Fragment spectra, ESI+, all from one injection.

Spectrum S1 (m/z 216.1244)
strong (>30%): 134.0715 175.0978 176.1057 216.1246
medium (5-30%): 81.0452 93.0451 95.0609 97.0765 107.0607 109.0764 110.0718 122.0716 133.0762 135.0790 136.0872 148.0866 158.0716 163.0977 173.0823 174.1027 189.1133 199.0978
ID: The ion is C11H14N5+. Confidence 1.00. Eluted at 761 s.
Annotated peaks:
216.1246 precursor
199.0978 C11H11N4+ loss of NH3
189.1133 C10H13N4+ loss of HCN
176.1057 C9H12N4+•
175.0978 C9H11N4+ loss of C2H3N
174.1027 C10H12N3+ loss of CH2N2
173.0823 C9H9N4+ loss of C2H5N
163.0977 C8H11N4+ loss of C3H3N
158.0716 C9H8N3+ loss of C2H6N2
148.0866 C8H10N3+ loss of C3H4N2
136.0872 C7H10N3+ loss of C4H4N2
135.0790 C7H9N3+•
134.0715 C7H8N3+ loss of C4H6N2
133.0762 C8H9N2+ loss of C3H5N3
122.0716 C6H8N3+ loss of C5H6N2
110.0718 C5H8N3+ loss of C6H6N2
109.0764 C6H9N2+ loss of C5H5N3
107.0607 C6H7N2+ loss of C5H7N3
97.0765 C5H9N2+ loss of C6H5N3
95.0609 C5H7N2+ loss of C6H7N3
93.0451 C5H5N2+ loss of C6H9N3
81.0452 C4H5N2+ loss of C7H9N3

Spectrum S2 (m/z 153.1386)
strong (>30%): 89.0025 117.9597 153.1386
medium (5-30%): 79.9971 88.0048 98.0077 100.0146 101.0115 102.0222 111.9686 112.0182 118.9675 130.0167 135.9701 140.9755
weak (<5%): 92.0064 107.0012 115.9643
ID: Unknown. Eluted at 785 s.

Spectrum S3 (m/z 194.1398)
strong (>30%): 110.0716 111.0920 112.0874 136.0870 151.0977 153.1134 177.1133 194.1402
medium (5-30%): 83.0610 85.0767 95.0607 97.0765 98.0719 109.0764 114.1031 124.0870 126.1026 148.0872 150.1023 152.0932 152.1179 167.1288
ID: The ion is C9H16N5+. Confidence 1.00. Eluted at 732 s.
Annotated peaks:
194.1402 precursor
167.1288 C8H15N4+ loss of HCN
153.1134 C7H13N4+ loss of C2H3N
152.1179 C8H14N3+ loss of CH2N2
152.0932 C6H10N5+ loss of C3H6
151.0977 C7H11N4+ loss of C2H5N
150.1023 C8H12N3+ loss of CH4N2
148.0872 C8H10N3+ loss of CH6N2
136.0870 C7H10N3+ loss of C2H6N2
126.1026 C6H12N3+ loss of C3H4N2
124.0870 C6H10N3+ loss of C3H6N2
114.1031 C5H12N3+ loss of C4H4N2
112.0874 C5H10N3+ loss of C4H6N2
111.0920 C6H11N2+ loss of C3H5N3
110.0716 C5H8N3+ loss of C4H8N2
109.0764 C6H9N2+ loss of C3H7N3
98.0719 C4H8N3+ loss of C5H8N2
97.0765 C5H9N2+ loss of C4H7N3
95.0607 C5H7N2+ loss of C4H9N3
85.0767 C4H9N2+ loss of C5H7N3
83.0610 C4H7N2+ loss of C5H9N3

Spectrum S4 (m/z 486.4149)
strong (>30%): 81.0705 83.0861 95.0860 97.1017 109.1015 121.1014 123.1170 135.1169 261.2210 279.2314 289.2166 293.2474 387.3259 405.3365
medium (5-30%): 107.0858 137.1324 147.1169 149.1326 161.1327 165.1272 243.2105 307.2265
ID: C28H56NO5+; most likely C28H52O5 as [M+NH4]+. No structure assigned. Confidence 0.96. Eluted at 714 s.
Annotated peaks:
405.3365 C26H45O3+ loss of C2H11NO2
387.3259 C26H43O2+ loss of C2H13NO3
261.2210 C18H29O+
243.2105 C18H27+
165.1272 C11H17O+
161.1327 C12H17+
149.1326 C11H17+
147.1169 C11H15+
137.1324 C10H17+
135.1169 C10H15+
123.1170 C9H15+
109.1015 C8H13+
107.0858 C8H11+
97.1017 C7H13+
95.0860 C7H11+
83.0861 C6H11+
81.0705 C6H9+

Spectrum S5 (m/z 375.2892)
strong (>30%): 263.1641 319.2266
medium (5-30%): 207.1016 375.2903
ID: The ion is C24H39O3+. Confidence 0.98. Eluted at 703 s.
Annotated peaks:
375.2903 precursor
319.2266 C20H31O3+ loss of C4H8
263.1641 C16H23O3+ loss of C8H16
207.1016 C12H15O3+ loss of C12H24

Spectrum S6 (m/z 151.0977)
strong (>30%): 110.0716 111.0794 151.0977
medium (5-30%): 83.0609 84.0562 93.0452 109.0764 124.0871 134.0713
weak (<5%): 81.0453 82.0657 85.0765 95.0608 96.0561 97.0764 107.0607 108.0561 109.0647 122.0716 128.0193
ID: The ion is C7H11N4+. Confidence 0.99. Eluted at 716 s.
Annotated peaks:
151.0977 precursor
134.0713 C7H8N3+ loss of NH3
124.0871 C6H10N3+ loss of HCN
110.0716 C5H8N3+ loss of C2H3N
109.0764 C6H9N2+ loss of CH2N2
95.0608 C5H7N2+ loss of C2H4N2
93.0452 C5H5N2+ loss of C2H6N2
84.0562 C3H6N3+ loss of C4H5N
83.0609 C4H7N2+ loss of C3H4N2
81.0453 C4H5N2+ loss of C3H6N2

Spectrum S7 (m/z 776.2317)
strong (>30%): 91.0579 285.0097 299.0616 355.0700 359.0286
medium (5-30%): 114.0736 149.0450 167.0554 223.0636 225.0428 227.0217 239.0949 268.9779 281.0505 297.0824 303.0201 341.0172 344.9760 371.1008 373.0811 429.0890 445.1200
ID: No annotation. Eluted at 754 s.

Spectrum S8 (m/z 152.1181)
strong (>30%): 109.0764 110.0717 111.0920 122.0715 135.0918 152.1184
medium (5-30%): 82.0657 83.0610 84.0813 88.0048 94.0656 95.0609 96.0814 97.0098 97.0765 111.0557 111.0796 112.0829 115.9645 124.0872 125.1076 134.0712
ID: The ion is C8H14N3+. Confidence 0.99. Eluted at 762 s.
Annotated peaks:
152.1184 precursor
135.0918 C8H11N2+ loss of NH3
125.1076 C7H13N2+ loss of HCN
124.0872 C6H10N3+ loss of C2H4
122.0715 C6H8N3+ loss of C2H6
111.0920 C6H11N2+ loss of C2H3N
110.0717 C5H8N3+ loss of C3H6
109.0764 C6H9N2+ loss of C2H5N
97.0765 C5H9N2+ loss of C3H5N
96.0814 C6H10N+ loss of C2H4N2
95.0609 C5H7N2+ loss of C3H7N
94.0656 C6H8N+ loss of C2H6N2
84.0813 C5H10N+ loss of C3H4N2
83.0610 C4H7N2+ loss of C4H7N
82.0657 C5H8N+ loss of C3H6N2

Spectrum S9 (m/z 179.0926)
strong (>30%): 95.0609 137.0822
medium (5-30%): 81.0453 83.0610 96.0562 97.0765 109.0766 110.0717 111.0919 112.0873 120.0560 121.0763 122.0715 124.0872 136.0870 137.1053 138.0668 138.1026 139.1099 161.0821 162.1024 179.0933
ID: The ion is C8H11N4O+. Confidence 0.96. Eluted at 781 s.
Annotated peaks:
179.0933 precursor
161.0821 C8H9N4+ loss of H2O
138.0668 C6H8N3O+ loss of C2H3N
137.0822 C6H9N4+ loss of C2H2O
136.0870 C7H10N3+ loss of HNCO
124.0872 C6H10N3+ loss of C2HNO
122.0715 C6H8N3+ loss of C2H3NO
121.0763 C7H9N2+ loss of CH2N2O
120.0560 C6H6N3+ loss of C2H5NO
112.0873 C5H10N3+ loss of C3HNO
111.0919 C6H11N2+ loss of C2N2O
110.0717 C5H8N3+ loss of C3H3NO
109.0766 C6H9N2+ loss of C2H2N2O
97.0765 C5H9N2+ loss of C3H2N2O
96.0562 C4H6N3+ loss of C4H5NO
95.0609 C5H7N2+ loss of C3H4N2O
83.0610 C4H7N2+ loss of C4H4N2O
81.0453 C4H5N2+ loss of C4H6N2O

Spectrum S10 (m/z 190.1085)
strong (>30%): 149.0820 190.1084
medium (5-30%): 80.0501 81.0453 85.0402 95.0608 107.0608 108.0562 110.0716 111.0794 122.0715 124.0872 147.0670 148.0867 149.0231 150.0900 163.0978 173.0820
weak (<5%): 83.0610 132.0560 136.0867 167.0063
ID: The ion is C9H12N5+. Confidence 0.99. Eluted at 714 s.
Annotated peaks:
190.1084 precursor
173.0820 C9H9N4+ loss of NH3
163.0978 C8H11N4+ loss of HCN
150.0900 C7H10N4+•
149.0820 C7H9N4+ loss of C2H3N
148.0867 C8H10N3+ loss of CH2N2
147.0670 C7H7N4+ loss of C2H5N
132.0560 C7H6N3+ loss of C2H6N2
124.0872 C6H10N3+ loss of C3H2N2
122.0715 C6H8N3+ loss of C3H4N2
110.0716 C5H8N3+ loss of C4H4N2
108.0562 C5H6N3+ loss of C4H6N2
107.0608 C6H7N2+ loss of C3H5N3
95.0608 C5H7N2+ loss of C4H5N3
81.0453 C4H5N2+ loss of C5H7N3
80.0501 C5H6N+ loss of C4H6N4

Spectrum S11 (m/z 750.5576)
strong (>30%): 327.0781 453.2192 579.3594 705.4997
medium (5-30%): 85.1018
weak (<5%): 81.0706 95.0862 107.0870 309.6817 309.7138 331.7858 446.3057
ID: No annotation. Eluted at 742 s.

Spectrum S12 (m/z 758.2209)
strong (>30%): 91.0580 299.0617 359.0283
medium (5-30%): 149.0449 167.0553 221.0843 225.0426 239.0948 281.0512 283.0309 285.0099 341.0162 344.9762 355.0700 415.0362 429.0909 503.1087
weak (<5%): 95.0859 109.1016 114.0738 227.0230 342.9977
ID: No confident match or formula. Eluted at 717 s.

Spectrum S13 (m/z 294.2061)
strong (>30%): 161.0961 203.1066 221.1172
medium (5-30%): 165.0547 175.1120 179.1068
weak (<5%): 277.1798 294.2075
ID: The ion is C17H28NO3+. Likely class: Benzene and substituted derivatives. Confidence 1.00. Eluted at 809 s.
Annotated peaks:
294.2075 precursor
277.1798 C17H25O3+ loss of NH3
221.1172 C13H17O3+ loss of C4H11N
179.1068 C11H15O2+ loss of C6H13NO
175.1120 C12H15O+ loss of C5H13NO2
165.0547 C9H9O3+ loss of C8H19N
161.0961 C11H13O+ loss of C6H15NO2

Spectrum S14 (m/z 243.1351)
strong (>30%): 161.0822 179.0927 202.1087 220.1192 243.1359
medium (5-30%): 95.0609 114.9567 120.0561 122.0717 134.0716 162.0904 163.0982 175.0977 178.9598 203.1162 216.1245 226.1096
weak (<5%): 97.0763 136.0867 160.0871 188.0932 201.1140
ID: The ion is C12H15N6+. This ion alone may not settle the call. Confidence 0.97. Eluted at 750 s.
Annotated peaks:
243.1359 precursor
226.1096 C12H12N5+ loss of NH3
216.1245 C11H14N5+ loss of HCN
202.1087 C10H12N5+ loss of C2H3N
201.1140 C11H13N4+ loss of CH2N2
188.0932 C9H10N5+ loss of C3H5N
175.0977 C9H11N4+ loss of C3H4N2
163.0982 C8H11N4+ loss of C4H4N2
161.0822 C8H9N4+ loss of C4H6N2
160.0871 C9H10N3+ loss of C3H5N3
136.0867 C7H10N3+ loss of C5H5N3
134.0716 C7H8N3+ loss of C5H7N3
122.0717 C6H8N3+ loss of C6H7N3
120.0561 C6H6N3+ loss of C6H9N3
97.0763 C5H9N2+ loss of C7H6N4
95.0609 C5H7N2+ loss of C7H8N4

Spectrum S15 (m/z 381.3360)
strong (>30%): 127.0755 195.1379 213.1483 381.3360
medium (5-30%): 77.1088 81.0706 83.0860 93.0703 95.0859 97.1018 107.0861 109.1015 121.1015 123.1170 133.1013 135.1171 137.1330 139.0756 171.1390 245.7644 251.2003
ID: The ion is C24H45O3+. Confidence 0.93. Eluted at 726 s.
Annotated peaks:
381.3360 precursor
251.2003 C16H27O2+ loss of C8H18O
213.1483 C12H21O3+ loss of C12H24
195.1379 C12H19O2+ loss of C12H26O
171.1390 C10H19O2+
139.0756 C8H11O2+
137.1330 C10H17+
135.1171 C10H15+
127.0755 C7H11O2+
123.1170 C9H15+
109.1015 C8H13+
107.0861 C8H11+
97.1018 C7H13+
95.0859 C7H11+
93.0703 C7H9+
83.0860 C6H11+
81.0706 C6H9+

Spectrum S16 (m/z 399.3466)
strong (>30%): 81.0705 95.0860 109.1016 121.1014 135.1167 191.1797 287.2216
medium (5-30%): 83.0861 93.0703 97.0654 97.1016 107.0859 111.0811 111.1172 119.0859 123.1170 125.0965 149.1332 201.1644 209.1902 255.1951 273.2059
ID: C24H47O4+; most likely C24H46O4 as [M+H]+. No structure assigned. Likely class: Fatty Acyls. Confidence 1.00. Eluted at 742 s.
Annotated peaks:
287.2216 C16H31O4+ loss of C8H16
273.2059 C15H29O4+ loss of C9H18
209.1902 C14H25O+ loss of C10H22O3
201.1644 C15H21+ loss of C9H26O4
191.1797 C14H23+
149.1332 C11H17+
135.1167 C10H15+
125.0965 C8H13O+
123.1170 C9H15+
119.0859 C9H11+
111.1172 C8H15+
111.0811 C7H11O+
109.1016 C8H13+
107.0859 C8H11+
97.1016 C7H13+
97.0654 C6H9O+
95.0860 C7H11+
93.0703 C7H9+
83.0861 C6H11+
81.0705 C6H9+

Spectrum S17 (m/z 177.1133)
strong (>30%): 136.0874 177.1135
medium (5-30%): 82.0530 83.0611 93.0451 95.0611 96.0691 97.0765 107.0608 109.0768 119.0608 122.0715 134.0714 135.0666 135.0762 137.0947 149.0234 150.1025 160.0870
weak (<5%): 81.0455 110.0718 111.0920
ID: The ion is C9H13N4+. Confidence 1.00. Eluted at 718 s.
Annotated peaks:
177.1135 precursor
160.0870 C9H10N3+ loss of NH3
150.1025 C8H12N3+ loss of HCN
137.0947 C7H11N3+•
136.0874 C7H10N3+ loss of C2H3N
135.0666 C6H7N4+ loss of C3H6
134.0714 C7H8N3+ loss of C2H5N
122.0715 C6H8N3+ loss of C3H5N
119.0608 C7H7N2+ loss of C2H6N2
111.0920 C6H11N2+ loss of C3H2N2
110.0718 C5H8N3+ loss of C4H5N
109.0768 C6H9N2+ loss of C3H4N2
107.0608 C6H7N2+ loss of C3H6N2
97.0765 C5H9N2+ loss of C4H4N2
95.0611 C5H7N2+ loss of C4H6N2
93.0451 C5H5N2+ loss of C4H8N2
83.0611 C4H7N2+ loss of C5H6N2
81.0455 C4H5N2+ loss of C5H8N2

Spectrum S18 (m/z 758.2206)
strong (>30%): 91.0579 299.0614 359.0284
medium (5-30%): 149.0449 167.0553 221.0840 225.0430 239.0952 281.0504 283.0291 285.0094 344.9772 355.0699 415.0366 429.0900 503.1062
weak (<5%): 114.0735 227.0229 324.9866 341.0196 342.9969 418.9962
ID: Unknown. Eluted at 723 s.

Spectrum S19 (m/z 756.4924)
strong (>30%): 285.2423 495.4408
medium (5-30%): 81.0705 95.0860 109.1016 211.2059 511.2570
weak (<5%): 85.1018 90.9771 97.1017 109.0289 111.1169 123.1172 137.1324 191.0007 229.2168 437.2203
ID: sulfoquinovosyldiacylglycerol; SQDG 14:0_14:0; C37H70O12S; [M+NH4]+. Branching and the place of the chain on the backbone are not determined. Eluted at 784 s.
Annotated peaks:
511.2570 C23H43O10S+
495.4408 C31H59O4+
437.2203 C20H37O8S+
285.2423 C17H33O3+
211.2059 C14H27O+
109.1016 C8H13+
95.0860 C7H11+
85.1018 C6H13+
81.0705 C6H9+

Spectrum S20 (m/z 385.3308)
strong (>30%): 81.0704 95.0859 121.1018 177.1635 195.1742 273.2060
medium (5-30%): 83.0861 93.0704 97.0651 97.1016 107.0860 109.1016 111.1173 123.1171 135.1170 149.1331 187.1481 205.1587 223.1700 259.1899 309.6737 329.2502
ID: C23H45O4+; most likely C23H44O4 as [M+H]+. No structure assigned. Likely class: Fatty Acyls. Confidence 0.99. Eluted at 725 s.
Annotated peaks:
273.2060 C15H29O4+ loss of C8H16
205.1587 C14H21O+ loss of C9H24O3
195.1742 C13H23O+ loss of C10H22O3
187.1481 C14H19+ loss of C9H26O4
177.1635 C13H21+
149.1331 C11H17+
135.1170 C10H15+
123.1171 C9H15+
111.1173 C8H15+
109.1016 C8H13+
107.0860 C8H11+
97.1016 C7H13+
97.0651 C6H9O+
95.0859 C7H11+
93.0704 C7H9+
83.0861 C6H11+
81.0704 C6H9+

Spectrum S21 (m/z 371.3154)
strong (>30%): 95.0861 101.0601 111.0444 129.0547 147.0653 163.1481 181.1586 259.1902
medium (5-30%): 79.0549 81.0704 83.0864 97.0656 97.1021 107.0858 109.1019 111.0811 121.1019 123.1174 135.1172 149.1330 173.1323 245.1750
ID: C22H43O4+; most likely C22H42O4 as [M+H]+. No structure assigned. Likely class: Fatty Acyls. Confidence 0.99. Eluted at 709 s.
Annotated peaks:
259.1902 C14H27O4+ loss of C8H16
245.1750 C13H25O4+ loss of C9H18
181.1586 C12H21O+ loss of C10H22O3
173.1323 C13H17+ loss of C9H26O4
163.1481 C12H19+
149.1330 C11H17+
147.0653 C6H11O4+
135.1172 C10H15+
129.0547 C6H9O3+
123.1174 C9H15+
111.0811 C7H11O+
111.0444 C6H7O2+
109.1019 C8H13+
107.0858 C8H11+
101.0601 C5H9O2+
97.1021 C7H13+
97.0656 C6H9O+
95.0861 C7H11+
83.0864 C6H11+
81.0704 C6H9+
79.0549 C6H7+

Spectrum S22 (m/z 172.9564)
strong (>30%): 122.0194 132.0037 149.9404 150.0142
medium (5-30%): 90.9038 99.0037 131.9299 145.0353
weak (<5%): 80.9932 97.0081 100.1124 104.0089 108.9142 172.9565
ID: Unknown. Eluted at 787 s.

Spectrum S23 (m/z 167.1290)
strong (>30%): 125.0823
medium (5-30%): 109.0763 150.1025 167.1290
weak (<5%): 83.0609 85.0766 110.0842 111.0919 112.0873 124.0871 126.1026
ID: C8H15N4+; most likely C8H14N4 as [M+H]+. No structure assigned. Confidence 0.89. Eluted at 705 s.
Annotated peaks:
167.1290 precursor
150.1025 C8H12N3+ loss of NH3
126.1026 C6H12N3+ loss of C2H3N
125.0823 C5H9N4+ loss of C3H6
124.0871 C6H10N3+ loss of C2H5N
109.0763 C6H9N2+ loss of C2H6N2

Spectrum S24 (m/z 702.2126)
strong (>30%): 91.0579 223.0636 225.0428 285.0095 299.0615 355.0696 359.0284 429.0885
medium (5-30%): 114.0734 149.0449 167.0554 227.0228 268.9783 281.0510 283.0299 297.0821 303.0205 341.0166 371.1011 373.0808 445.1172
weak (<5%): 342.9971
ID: No annotation. Eluted at 716 s.

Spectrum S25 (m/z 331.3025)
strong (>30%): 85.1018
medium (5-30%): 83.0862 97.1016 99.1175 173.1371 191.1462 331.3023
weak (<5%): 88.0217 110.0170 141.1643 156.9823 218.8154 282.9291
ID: C20H43OS+; most likely C20H42OS as [M+H]+. No structure assigned. Confidence 0.96. Eluted at 731 s.
Annotated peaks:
331.3023 precursor
191.1462 C10H23OS+ loss of C10H20
173.1371 C10H21S+ loss of C10H22O
141.1643 C10H21+ loss of C10H22OS
99.1175 C7H15+
97.1016 C7H13+
85.1018 C6H13+
83.0862 C6H11+
Candidates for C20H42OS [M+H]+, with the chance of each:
0.08 1-decylsulfinyldecane, CCCCCCCCCCS(=O)CCCCCCCCCC
0.05 CC(C)CCCC(C)CCS(=O)CCC(C)CCCC(C)C (in silico)
0.87 not listed

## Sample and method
Source given for the study: environmental samples
Acquired on: Q Exactive
Dose: 10 ng
Setting: coastal seawater pier
Storage ph: 2
Time: 20 h
Material: seawater extracted on PPL resin
Treatment: xenobiotic mix spike
Project: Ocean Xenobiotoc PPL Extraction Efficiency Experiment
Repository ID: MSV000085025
